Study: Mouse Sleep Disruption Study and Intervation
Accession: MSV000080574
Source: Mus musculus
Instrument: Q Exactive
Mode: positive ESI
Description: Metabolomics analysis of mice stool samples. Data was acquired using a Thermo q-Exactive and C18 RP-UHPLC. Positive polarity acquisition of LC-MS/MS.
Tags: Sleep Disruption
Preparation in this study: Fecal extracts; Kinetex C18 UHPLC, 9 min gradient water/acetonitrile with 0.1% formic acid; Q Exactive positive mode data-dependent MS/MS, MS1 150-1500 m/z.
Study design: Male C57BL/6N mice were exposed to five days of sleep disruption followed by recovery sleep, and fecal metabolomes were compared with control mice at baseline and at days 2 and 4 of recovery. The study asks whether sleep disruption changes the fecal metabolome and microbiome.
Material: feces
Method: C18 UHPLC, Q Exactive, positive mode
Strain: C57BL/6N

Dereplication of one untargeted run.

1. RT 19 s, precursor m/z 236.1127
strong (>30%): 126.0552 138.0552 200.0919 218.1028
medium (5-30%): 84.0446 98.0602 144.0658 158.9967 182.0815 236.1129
C9H18NO6+; most likely C9H17NO6 as [M+H]+. No structure assigned. Likely class: Organooxygen compounds. Confidence 0.97.
Peak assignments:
84.0446: C4H6NO+
98.0602: C5H8NO+
126.0552: C6H8NO2+
138.0552: C7H8NO2+ (C2H10O4 lost)
144.0658: C6H10NO3+ (C3H8O3 lost)
182.0815: C9H12NO3+ (3 H2O lost)
200.0919: C9H14NO4+ (2 H2O lost)
218.1028: C9H16NO5+ (H2O lost)
236.1129: precursor

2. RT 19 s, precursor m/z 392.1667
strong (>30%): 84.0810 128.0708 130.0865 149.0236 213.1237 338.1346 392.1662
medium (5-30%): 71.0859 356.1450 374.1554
C15H26N3O9+; most likely C15H25N3O9 as [M+H]+. No structure assigned. Likely class: Carboxylic acids and derivatives. Confidence 0.96.
Peak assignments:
71.0859: C5H11+
84.0810: C5H10N+
128.0708: C6H10NO2+
130.0865: C6H12NO2+
149.0236: C8H5O3+
213.1237: C10H17N2O3+
338.1346: C15H20N3O6+ (3 H2O lost)
356.1450: C15H22N3O7+ (2 H2O lost)
374.1554: C15H24N3O8+ (H2O lost)
392.1662: precursor

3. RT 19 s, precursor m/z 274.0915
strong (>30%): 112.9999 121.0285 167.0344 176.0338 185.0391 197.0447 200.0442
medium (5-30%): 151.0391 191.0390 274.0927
The ion is C11H16NO7+. Confidence 0.98.
Structure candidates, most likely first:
N-acetylneuraminate, CC(=O)NC1C(O)CC(O)(C(=O)O)OC1C(O)C(O)CO as [M+H-2H2O]+, p=0.30
5-N-Acetyl-2-deoxy-2,3-didehydro-neuraminic acid, CC(=O)NC1C(O)C=C(C(=O)O)OC1C(O)C(O)CO as [M+H-H2O]+, p=0.24
CC(=O)NC1C2CC(O)(OC1C(O)C(O)CO)C(=O)O2 as [M+H-H2O]+, p=0.05
CC1=NC2C(C=C(C(=O)O)OC2C(O)C(O)CO)O1 as [M+H]+, p=0.04
other, p=0.37
Peak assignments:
121.0285: C7H5O2+
151.0391: C8H7O3+
167.0344: C8H7O4+
176.0338: C9H6NO3+ (C2H10O4 lost)
197.0447: C9H9O5+ (C2H7NO2 lost)
274.0927: precursor

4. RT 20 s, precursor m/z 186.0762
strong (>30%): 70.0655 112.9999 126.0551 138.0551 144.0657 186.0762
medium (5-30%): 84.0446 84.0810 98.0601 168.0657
The ion is C8H12NO4+. Confidence 1.00.
Peak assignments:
70.0655: C4H8N+
84.0446: C4H6NO+
84.0810: C5H10N+
98.0601: C5H8NO+ (C3H4O3 lost)
126.0551: C6H8NO2+ (C2H4O2 lost)
138.0551: C7H8NO2+ (CH4O2 lost)
144.0657: C6H10NO3+ (C2H2O lost)
168.0657: C8H10NO3+ (H2O lost)
186.0762: precursor

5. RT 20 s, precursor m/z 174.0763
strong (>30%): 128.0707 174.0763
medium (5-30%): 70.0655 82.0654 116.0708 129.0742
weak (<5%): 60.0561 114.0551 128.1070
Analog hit: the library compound | CCC(NC(C)C(=O)O)C(=O)O | [M+H]+ | delta -2.0157 | -H2. That gives C7H11NO4 ([M+H]+). Most simply two fewer hydrogens (one more ring or double bond), position undetermined. The formula is firmer than the structure.
Peak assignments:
70.0655: C4H8N+
82.0654: C5H8N+ (C2H4O4 lost)
114.0551: C5H8NO2+ (C2H4O2 lost)
116.0708: C5H10NO2+ (C2H2O2 lost)
128.0707: C6H10NO2+ (CH2O2 lost)
174.0763: precursor

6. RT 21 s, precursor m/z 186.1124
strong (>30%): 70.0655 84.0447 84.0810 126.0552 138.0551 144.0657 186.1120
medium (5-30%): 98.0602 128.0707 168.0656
The ion is C9H16NO3+. Confidence 0.99.
Structure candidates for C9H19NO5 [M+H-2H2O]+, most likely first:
3,4,5,6-tetrahydroxy-2-(propan-2-ylamino)hexanal, CC(C)NC(C=O)C(O)C(O)C(O)CO, p=0.10
other, p=0.90
Peak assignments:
70.0655: C4H8N+
84.0447: C4H6NO+
84.0810: C5H10N+
98.0602: C5H8NO+ (C4H8O2 lost)
126.0552: C6H8NO2+ (C3H8O lost)
128.0707: C6H10NO2+ (C3H6O lost)
138.0551: C7H8NO2+ (C2H8O lost)
144.0657: C6H10NO3+ (C3H6 lost)
186.1120: precursor

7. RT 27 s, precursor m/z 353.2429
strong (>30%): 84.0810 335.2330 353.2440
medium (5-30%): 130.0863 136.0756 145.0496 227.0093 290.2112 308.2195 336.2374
C19H33N2O4+; most likely C19H32N2O4 as [M+H]+. No structure assigned. Confidence 0.78.
Peak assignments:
84.0810: C5H10N+
130.0863: C6H12NO2+
136.0756: C8H10NO+
145.0496: C6H9O4+
290.2112: C18H28NO2+ (CH5NO2 lost)
335.2330: C19H31N2O3+ (H2O lost)
353.2440: precursor

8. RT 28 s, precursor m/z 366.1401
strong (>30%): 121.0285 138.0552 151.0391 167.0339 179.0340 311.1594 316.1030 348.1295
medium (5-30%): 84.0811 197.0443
C14H24NO10+; most likely C14H23NO10 as [M+H]+. No structure assigned. Confidence 0.95.
Structure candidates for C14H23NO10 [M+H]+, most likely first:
N-acetyl-9-O-acetyl-2-O-methyl-alpha-neuraminic acid, COC1(C(=O)O)CC(O)C(NC(C)=O)C(C(O)C(O)COC(C)=O)O1, p=0.21
COC(CO)C(O)C1OC(O)(C(=O)O)CC(OC(C)=O)C1NC(C)=O, p=0.05
COC(COC(C)=O)C(O)C1OC(O)(C(=O)O)CC(O)C1NC(C)=O, p=0.03
other, p=0.71
Peak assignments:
84.0811: C5H10N+
121.0285: C7H5O2+
138.0552: C7H8NO2+
151.0391: C8H7O3+
167.0339: C8H7O4+
179.0340: C9H7O4+
197.0443: C9H9O5+
316.1030: C13H18NO8+ (CH6O2 lost)
348.1295: C14H22NO9+ (H2O lost)

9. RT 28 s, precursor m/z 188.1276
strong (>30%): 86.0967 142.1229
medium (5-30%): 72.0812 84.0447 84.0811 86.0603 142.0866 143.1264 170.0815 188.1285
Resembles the [M+H]+ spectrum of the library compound (CCC=CC(=O)NC(C(=O)O)C(C)C, m/z 200.1281); the precursor differs by -C. So [M+H]+ of C9H17NO3. The scaffold is a hypothesis.
Peak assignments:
72.0812: C4H10N+
84.0447: C4H6NO+
84.0811: C5H10N+
86.0603: C4H8NO+
86.0967: C5H12N+
142.0866: C7H12NO2+ (C2H6O lost)
142.1229: C8H16NO+ (CH2O2 lost)
188.1285: precursor

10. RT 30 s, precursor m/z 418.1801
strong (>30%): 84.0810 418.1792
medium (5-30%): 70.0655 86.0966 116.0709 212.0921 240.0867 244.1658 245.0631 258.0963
C17H28N3O9+; most likely C17H27N3O9 as [M+H]+. No structure assigned. Likely class: Carboxylic acids and derivatives. Confidence 0.95.
Peak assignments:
70.0655: C4H8N+
84.0810: C5H10N+
86.0966: C5H12N+
116.0709: C5H10NO2+
212.0921: C10H14NO4+
240.0867: C11H14NO5+
244.1658: C11H22N3O3+
245.0631: C5H13N2O9+
258.0963: C11H16NO6+
418.1792: precursor

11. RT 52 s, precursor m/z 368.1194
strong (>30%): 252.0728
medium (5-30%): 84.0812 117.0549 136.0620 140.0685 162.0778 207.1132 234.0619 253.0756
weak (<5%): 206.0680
C14H18N5O7+; most likely C14H17N5O7 as [M+H]+. No structure assigned. Likely class: Purine nucleosides. Confidence 0.98.
Structure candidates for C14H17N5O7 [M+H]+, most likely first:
O=C(O)CC(Nc1ncnc2c1ncn2C1CC(O)C(CO)O1)C(=O)O (in silico), p=0.21
other, p=0.79
Peak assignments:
84.0812: C5H10N+
117.0549: C5H9O3+
136.0620: C5H6N5+
140.0685: C5H8N4O+•
162.0778: C7H8N5+
206.0680: C8H8N5O2+
207.1132: C11H15N2O2+
252.0728: C9H10N5O4+

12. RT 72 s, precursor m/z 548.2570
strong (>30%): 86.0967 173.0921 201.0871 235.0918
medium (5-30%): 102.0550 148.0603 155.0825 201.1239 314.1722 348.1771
C22H38N5O11+; most likely C22H37N5O11 as [M+H]+. No structure assigned. Likely class: Polypeptides. Confidence 0.99.
Peak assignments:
86.0967: C5H12N+
102.0550: C4H8NO2+
148.0603: C5H10NO4+
155.0825: C7H11N2O2+
173.0921: C7H13N2O3+
201.0871: C8H13N2O4+
201.1239: C9H17N2O3+
235.0918: C8H15N2O6+
314.1722: C14H24N3O5+
348.1771: C14H26N3O7+

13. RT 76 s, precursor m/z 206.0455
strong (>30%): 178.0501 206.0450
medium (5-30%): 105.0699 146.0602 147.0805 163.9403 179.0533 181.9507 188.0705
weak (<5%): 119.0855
The ion is C10H8NO4+. Confidence 0.99.
Structure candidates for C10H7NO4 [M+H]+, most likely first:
xanthurenic acid, O=C(O)c1cc(O)c2cccc(O)c2n1, p=0.36
other, p=0.64
Peak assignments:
178.0501: C9H8NO3+ (CO lost)
206.0450: precursor

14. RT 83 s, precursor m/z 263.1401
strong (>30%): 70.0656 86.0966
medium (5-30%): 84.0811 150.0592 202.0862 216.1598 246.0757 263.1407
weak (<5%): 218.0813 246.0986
C14H19N2O3+; most likely C14H18N2O3 as [M+H]+. No structure assigned. Confidence 0.92.
Structure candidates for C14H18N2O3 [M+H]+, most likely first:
Prolylyphenylalanine, O=C(O)C(Cc1ccccc1)NC(=O)C1CCCN1, p=0.38
other, p=0.62
Peak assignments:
70.0656: C4H8N+
84.0811: C5H10N+
86.0966: C5H12N+
202.0862: C12H12NO2+ (C2H7NO lost)
218.0813: C12H12NO3+ (C2H7N lost)
263.1407: precursor

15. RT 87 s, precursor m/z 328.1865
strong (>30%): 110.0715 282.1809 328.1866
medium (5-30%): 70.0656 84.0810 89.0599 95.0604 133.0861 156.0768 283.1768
C15H26N3O5+; most likely C15H25N3O5 as [M+H]+. No structure assigned. Likely class: Carboxylic acids and derivatives. Confidence 0.87.
Structure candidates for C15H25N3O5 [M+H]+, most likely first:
O=C(CCCCCCC(O)CO)NC(Cc1cnc[nH]1)C(=O)O (in silico), p=0.11
other, p=0.89
Peak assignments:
70.0656: C4H8N+
84.0810: C5H10N+
89.0599: C4H9O2+
95.0604: C5H7N2+
110.0715: C5H8N3+
133.0861: C6H13O3+
156.0768: C6H10N3O2+
282.1809: C14H24N3O3+ (CH2O2 lost)
328.1866: precursor

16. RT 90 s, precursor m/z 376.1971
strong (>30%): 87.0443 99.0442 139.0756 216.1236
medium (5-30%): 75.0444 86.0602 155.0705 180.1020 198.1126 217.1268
Best ion formula, uncertain: C17H30NO8+. Confidence 0.69.
Peak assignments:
75.0444: C3H7O2+
86.0602: C4H8NO+
87.0443: C4H7O2+
99.0442: C5H7O2+
139.0756: C8H11O2+
155.0705: C8H11O3+
180.1020: C10H14NO2+
198.1126: C10H16NO3+
216.1236: C10H18NO4+

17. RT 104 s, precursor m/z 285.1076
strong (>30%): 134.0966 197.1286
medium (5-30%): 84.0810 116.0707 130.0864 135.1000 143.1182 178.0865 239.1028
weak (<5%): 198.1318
Formula C12H16N2O6 ([M+H]+), rings plus double bonds: 6. No structure assigned.
Peak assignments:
84.0810: C5H10N+
116.0707: C5H10NO2+
130.0864: C6H12NO2+
134.0966: C9H12N+
178.0865: C10H12NO2+
197.1286: C10H17N2O2+ (C2O4 lost)
239.1028: C11H15N2O4+ (CH2O2 lost)

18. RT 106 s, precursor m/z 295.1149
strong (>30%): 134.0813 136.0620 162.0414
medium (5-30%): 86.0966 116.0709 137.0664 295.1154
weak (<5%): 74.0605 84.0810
C11H15N6O4+; most likely C11H14N6O4 as [M+H]+. No structure assigned. Confidence 0.99.
Structure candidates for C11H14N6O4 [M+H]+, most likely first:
COC(=O)C(NC(=O)Nc1ncnc2nc[nH]c12)C(C)O (in silico), p=0.21
other, p=0.79
Peak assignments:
74.0605: C3H8NO+
84.0810: C5H10N+
86.0966: C5H12N+
116.0709: C5H10NO2+
134.0813: C5H12NO3+
136.0620: C5H6N5+
162.0414: C6H4N5O+
295.1154: precursor

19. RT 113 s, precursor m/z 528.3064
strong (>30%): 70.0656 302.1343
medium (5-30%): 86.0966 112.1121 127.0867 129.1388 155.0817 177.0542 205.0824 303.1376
C24H42N5O8+; most likely C24H41N5O8 as [M+H]+. No structure assigned. Likely class: Polypeptides. Confidence 0.97.
Peak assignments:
70.0656: C4H8N+
86.0966: C5H12N+
112.1121: C7H14N+
127.0867: C6H11N2O+
129.1388: C7H17N2+
155.0817: C7H11N2O2+
177.0542: C10H9O3+
205.0824: C7H13N2O5+
302.1343: C12H20N3O6+

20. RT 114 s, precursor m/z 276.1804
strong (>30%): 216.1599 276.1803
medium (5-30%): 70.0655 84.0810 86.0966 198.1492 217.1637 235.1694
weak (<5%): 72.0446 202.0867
C13H26NO5+; most likely C13H25NO5 as [M+H]+. No structure assigned. Confidence 0.92.
Peak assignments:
70.0655: C4H8N+
84.0810: C5H10N+
86.0966: C5H12N+
198.1492: C11H20NO2+ (C2H6O3 lost)
216.1599: C11H22NO3+ (C2H4O2 lost)
276.1803: precursor
